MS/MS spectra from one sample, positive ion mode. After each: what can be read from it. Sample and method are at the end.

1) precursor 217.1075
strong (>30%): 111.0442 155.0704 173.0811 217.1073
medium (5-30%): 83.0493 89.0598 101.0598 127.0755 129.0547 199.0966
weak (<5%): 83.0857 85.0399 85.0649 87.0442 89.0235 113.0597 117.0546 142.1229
Ion formula C10H17O5+; adduct and structure open. May be an in-source fragment. Confidence 0.99. Elutes at 4.8 min.

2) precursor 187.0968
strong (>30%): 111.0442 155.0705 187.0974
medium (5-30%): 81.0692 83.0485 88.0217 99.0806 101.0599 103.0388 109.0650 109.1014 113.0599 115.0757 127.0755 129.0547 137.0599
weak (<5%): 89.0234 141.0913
Ion formula C9H15O4+; adduct and structure open. Confidence 1.00. Elutes at 4.8 min.

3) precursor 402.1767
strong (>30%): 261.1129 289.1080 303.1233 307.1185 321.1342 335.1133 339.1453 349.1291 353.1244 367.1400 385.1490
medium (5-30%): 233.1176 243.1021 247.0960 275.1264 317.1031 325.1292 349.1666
Peaks explained: 367.1400 C18H23O8+, 353.1244 C17H21O8+, 349.1291 C18H21O7+, 339.1453 C17H23O7+, 321.1342 C17H21O6+, 307.1185 C16H19O6+. Likely formula C18H24O9 ([M+NH4]+, ion C18H28NO9+). Confidence 0.98. Elutes at 4.8 min.

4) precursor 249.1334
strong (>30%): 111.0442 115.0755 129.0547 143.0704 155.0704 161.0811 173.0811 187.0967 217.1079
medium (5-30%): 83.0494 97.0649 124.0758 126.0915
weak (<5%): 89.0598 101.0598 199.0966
Likely formula C11H20O6 ([M+H]+, ion C11H21O6+). Confidence 0.99. Elutes at 4.8 min.
Possible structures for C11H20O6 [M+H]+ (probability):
0.13 6-O-[2-(2-hydroxyethoxy)ethyl] 1-O-methyl hexanedioate, COC(=O)CCCCC(=O)OCCOCCO (in silico)
0.04 O=C(O)CCCCCC(=O)OCCOCCO (in silico)
0.83 not listed

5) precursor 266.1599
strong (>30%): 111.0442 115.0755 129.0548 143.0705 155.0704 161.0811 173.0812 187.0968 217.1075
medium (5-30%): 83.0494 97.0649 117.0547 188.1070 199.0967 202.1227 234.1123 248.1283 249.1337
Likely formula C11H20O6 ([M+NH4]+, ion C11H24NO6+). Confidence 0.99. Elutes at 4.8 min.
Possible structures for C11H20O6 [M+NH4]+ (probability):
0.15 6-O-[2-(2-hydroxyethoxy)ethyl] 1-O-methyl hexanedioate, COC(=O)CCCCC(=O)OCCOCCO (in silico)
0.03 O=C(O)CCCCCC(=O)OCCOCCO (in silico)
0.82 not listed

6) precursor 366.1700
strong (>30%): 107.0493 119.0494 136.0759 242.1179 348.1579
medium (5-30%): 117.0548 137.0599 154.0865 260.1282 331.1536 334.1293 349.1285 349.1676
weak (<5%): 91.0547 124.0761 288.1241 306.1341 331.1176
Fragments: 242.1179 C15H16NO2+, 136.0759 C8H10NO+, 107.0493 C7H7O+. Ion formula C22H24NO4+; adduct and structure open. Confidence 1.00. Elutes at 4.8 min.

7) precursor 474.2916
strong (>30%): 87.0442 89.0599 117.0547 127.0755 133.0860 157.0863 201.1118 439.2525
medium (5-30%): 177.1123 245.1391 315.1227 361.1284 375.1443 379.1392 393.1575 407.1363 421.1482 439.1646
Assigned ions: 127.0755 C7H11O2+, 89.0599 C4H9O2+. Likely formula C20H40O11 ([M+NH4]+, ion C20H44NO11+). Confidence 0.93. Elutes at 4.8 min.

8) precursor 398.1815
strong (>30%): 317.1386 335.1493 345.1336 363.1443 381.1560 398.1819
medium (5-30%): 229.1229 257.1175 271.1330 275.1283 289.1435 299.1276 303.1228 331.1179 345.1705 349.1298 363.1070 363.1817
Likely formula C19H24O8 ([M+NH4]+, ion C19H28NO8+). Confidence 0.99. Elutes at 4.8 min.

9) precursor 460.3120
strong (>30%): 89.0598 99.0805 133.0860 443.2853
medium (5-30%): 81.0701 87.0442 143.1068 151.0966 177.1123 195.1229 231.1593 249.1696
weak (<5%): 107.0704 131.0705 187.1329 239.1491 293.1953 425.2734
Likely formula C20H42O10 ([M+NH4]+, ion C20H46NO10+). Class: Organooxygen compounds. Confidence 1.00. Elutes at 4.9 min.

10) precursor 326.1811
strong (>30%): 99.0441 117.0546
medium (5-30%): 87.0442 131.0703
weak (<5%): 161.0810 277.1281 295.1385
Peaks explained: 117.0546 C5H9O3+, 99.0441 C5H7O2+. Likely formula C13H24O8 ([M+NH4]+, ion C13H28NO8+). Class: Carboxylic acids and derivatives. Confidence 0.98. Elutes at 4.9 min.
Possible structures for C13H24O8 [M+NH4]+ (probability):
0.26 COC(=O)CCOCCOCCOCCOCCC(=O)O
0.16 COC(=O)CCOCCOCCOCCOCC(=O)OC
0.58 not listed

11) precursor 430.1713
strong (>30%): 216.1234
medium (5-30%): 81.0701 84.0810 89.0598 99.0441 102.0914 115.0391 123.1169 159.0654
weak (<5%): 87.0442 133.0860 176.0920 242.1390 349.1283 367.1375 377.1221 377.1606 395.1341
Ion formula C19H28NO10+; adduct and structure open. Confidence 0.99. Elutes at 4.9 min.

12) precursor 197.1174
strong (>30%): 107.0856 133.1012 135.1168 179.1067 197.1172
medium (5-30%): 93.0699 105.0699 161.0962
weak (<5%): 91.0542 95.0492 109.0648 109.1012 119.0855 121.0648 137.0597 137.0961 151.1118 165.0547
[M+H]+ of Loliolide (C11H16O3); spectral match. CC1(C)CC(O)CC2(C)OC(=O)C=C12. (Organoheterocyclic compounds > Benzofurans). Elutes at 4.9 min.

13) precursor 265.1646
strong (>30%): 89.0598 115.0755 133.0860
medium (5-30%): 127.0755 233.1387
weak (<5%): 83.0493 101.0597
Ion formula C12H25O6+; adduct and structure open. Confidence 1.00. Elutes at 5.0 min.

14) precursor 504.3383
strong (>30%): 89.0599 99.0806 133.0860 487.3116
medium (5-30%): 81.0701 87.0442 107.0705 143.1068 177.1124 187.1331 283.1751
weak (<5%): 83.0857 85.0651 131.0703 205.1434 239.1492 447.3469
Likely formula C22H46O11 ([M+NH4]+, ion C22H50NO11+). Class: Organooxygen compounds. Confidence 0.99. Elutes at 5.0 min.

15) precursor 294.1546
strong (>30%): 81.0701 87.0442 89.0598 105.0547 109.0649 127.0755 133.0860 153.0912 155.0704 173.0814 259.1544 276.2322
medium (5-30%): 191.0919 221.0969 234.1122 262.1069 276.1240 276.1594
Ion formula C12H24NO7+; adduct and structure open. Another ion of the same compound would help confirm this. Confidence 0.91. Elutes at 5.0 min.

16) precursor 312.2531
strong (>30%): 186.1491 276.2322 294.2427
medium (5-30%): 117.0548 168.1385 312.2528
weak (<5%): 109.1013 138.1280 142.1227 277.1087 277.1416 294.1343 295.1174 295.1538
Main product ions: 294.2427 C18H32NO2+, 276.2322 C18H30NO+, 186.1491 C10H20NO2+. Likely formula C18H33NO3 ([M+H]+, ion C18H34NO3+). Confidence 0.87. Elutes at 5.0 min.

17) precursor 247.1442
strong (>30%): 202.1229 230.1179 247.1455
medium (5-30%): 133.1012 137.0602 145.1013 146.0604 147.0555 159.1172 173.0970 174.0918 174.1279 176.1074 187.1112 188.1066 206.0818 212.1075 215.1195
Ion formula C14H19N2O2+; adduct and structure open. Confidence 1.00. Elutes at 5.0 min.

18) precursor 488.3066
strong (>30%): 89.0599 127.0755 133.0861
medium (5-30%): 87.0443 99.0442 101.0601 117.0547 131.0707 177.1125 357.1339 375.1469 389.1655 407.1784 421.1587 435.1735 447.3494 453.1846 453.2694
Peaks explained: 133.0861 C6H13O3+, 89.0599 C4H9O2+. Likely formula C21H42O11 ([M+NH4]+, ion C21H46NO11+). Confidence 0.99. Elutes at 5.0 min.

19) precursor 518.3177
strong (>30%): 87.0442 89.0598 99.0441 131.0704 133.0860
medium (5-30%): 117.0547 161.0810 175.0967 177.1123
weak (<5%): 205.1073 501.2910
Likely formula C22H44O12 ([M+NH4]+, ion C22H48NO12+). Class: Carboxylic acids and derivatives. Confidence 0.99. Elutes at 5.0 min.
Possible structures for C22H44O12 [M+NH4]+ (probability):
0.47 COC(=O)CCOCCOCCOCCOCCOCCOCCOCCOCCOCCO
0.04 COCCOCCOCCOCCOCCOCCOCCOCCOCCOCCC(=O)O
0.49 not listed

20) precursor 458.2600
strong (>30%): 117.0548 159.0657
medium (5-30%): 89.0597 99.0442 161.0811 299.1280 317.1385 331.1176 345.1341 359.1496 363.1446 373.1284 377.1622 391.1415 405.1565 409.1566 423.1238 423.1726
Likely formula C19H36O11 ([M+NH4]+, ion C19H40NO11+). Confidence 0.99. Elutes at 5.1 min.
Possible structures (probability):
0.05 COC(=O)CCOCCOCCOCCOCCOCCOCCOCC(=O)OC as [M+NH4]+
0.04 COC(=O)COCCOCCOCCOCCOCCOCCOCCOC(C)=O as [M+NH4]+
0.03 NOCCOCCOCCOCCOCCOCCOCCOCCOCCC(=O)O as [M+H]+
0.88 not listed

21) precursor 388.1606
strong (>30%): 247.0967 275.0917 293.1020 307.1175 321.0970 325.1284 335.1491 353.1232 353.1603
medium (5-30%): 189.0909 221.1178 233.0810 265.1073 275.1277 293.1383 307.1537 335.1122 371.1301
Main product ions: 353.1232 C17H21O8+, 321.0970 C16H17O7+, 307.1175 C16H19O6+, 293.1020 C15H17O6+, 275.0917 C15H15O5+, 247.0967 C14H15O4+. Likely formula C17H22O9 ([M+NH4]+, ion C17H26NO9+). Class: Prenol lipids. Confidence 0.98. Elutes at 5.1 min.

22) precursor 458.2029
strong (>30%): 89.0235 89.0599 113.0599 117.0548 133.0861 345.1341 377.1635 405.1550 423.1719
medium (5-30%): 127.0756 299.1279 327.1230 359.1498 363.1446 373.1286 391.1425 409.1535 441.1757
Likely formula C21H28O10 ([M+NH4]+, ion C21H32NO10+). Confidence 0.98. Elutes at 5.1 min.

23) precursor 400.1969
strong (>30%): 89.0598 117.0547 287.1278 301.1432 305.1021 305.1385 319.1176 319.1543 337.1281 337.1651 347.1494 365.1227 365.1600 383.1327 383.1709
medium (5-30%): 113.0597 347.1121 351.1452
Likely formula C19H26O8 ([M+NH4]+, ion C19H30NO8+). Confidence 0.97. Elutes at 5.2 min.

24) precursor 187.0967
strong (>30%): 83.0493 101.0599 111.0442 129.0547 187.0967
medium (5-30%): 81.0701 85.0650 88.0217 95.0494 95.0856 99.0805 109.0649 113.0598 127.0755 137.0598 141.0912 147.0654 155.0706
Ion formula C9H15O4+; adduct and structure open. Confidence 0.99. Elutes at 5.2 min.

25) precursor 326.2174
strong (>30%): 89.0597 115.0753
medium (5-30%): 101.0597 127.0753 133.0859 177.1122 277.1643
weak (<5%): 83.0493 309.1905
Main product ions: 277.1643 C13H25O6+, 127.0753 C7H11O2+, 115.0753 C6H11O2+, 89.0597 C4H9O2+. Likely formula C14H28O7 ([M+NH4]+, ion C14H32NO7+). Confidence 0.99. Elutes at 5.2 min.

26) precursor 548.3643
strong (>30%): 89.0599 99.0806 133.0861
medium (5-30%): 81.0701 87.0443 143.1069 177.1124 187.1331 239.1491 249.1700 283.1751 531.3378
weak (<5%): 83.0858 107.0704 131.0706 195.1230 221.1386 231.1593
Main product ions: 133.0861 C6H13O3+, 89.0599 C4H9O2+. Likely formula C24H50O12 ([M+NH4]+, ion C24H54NO12+). Class: Organooxygen compounds. Confidence 0.99. Elutes at 5.2 min.

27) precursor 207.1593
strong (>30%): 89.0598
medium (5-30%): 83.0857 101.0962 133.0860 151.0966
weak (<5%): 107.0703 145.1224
Ion formula C10H23O4+; adduct and structure open. Class: Organooxygen compounds. Confidence 1.00. Elutes at 5.3 min.

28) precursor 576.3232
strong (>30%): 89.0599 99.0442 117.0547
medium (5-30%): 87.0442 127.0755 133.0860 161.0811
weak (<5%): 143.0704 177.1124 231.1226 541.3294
Peaks explained: 133.0860 C6H13O3+, 117.0547 C5H9O3+, 99.0442 C5H7O2+, 89.0599 C4H9O2+. Likely formula C24H46O14 ([M+NH4]+, ion C24H50NO14+). Class: Carboxylic acids and derivatives. Confidence 0.99. Elutes at 5.3 min.
Possible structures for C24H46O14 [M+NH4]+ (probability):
0.43 O=C(O)CCOCCOCCOCCOCCOCCOCCOCCOCCOCCOCCC(=O)O
0.03 O=C(CCOCCOCCC(=O)OCCOCCOCCOCCO)OCCOCCOCCOCCO (in silico)
0.54 not listed

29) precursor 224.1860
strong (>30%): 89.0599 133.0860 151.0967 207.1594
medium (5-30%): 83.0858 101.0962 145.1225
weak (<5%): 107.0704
Triethylene glycol monobutyl ether, CCCCOCCOCCOCCO; C10H22O4, [M+NH4]+. No standard was run. Class: Organooxygen compounds. Confidence 0.96. Elutes at 5.3 min.
Possible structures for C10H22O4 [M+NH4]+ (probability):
0.96 Triethylene glycol monobutyl ether, CCCCOCCOCCOCCO
0.04 not listed

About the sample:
Source given for the study: environmental samples
Mass spectrometer: Q Exactive
Preparation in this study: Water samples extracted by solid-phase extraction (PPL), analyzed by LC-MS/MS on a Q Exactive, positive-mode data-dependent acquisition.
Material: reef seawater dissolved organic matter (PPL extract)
Setting: coral reef, Moorea
Extract: solid-phase extraction (PPL)
Title: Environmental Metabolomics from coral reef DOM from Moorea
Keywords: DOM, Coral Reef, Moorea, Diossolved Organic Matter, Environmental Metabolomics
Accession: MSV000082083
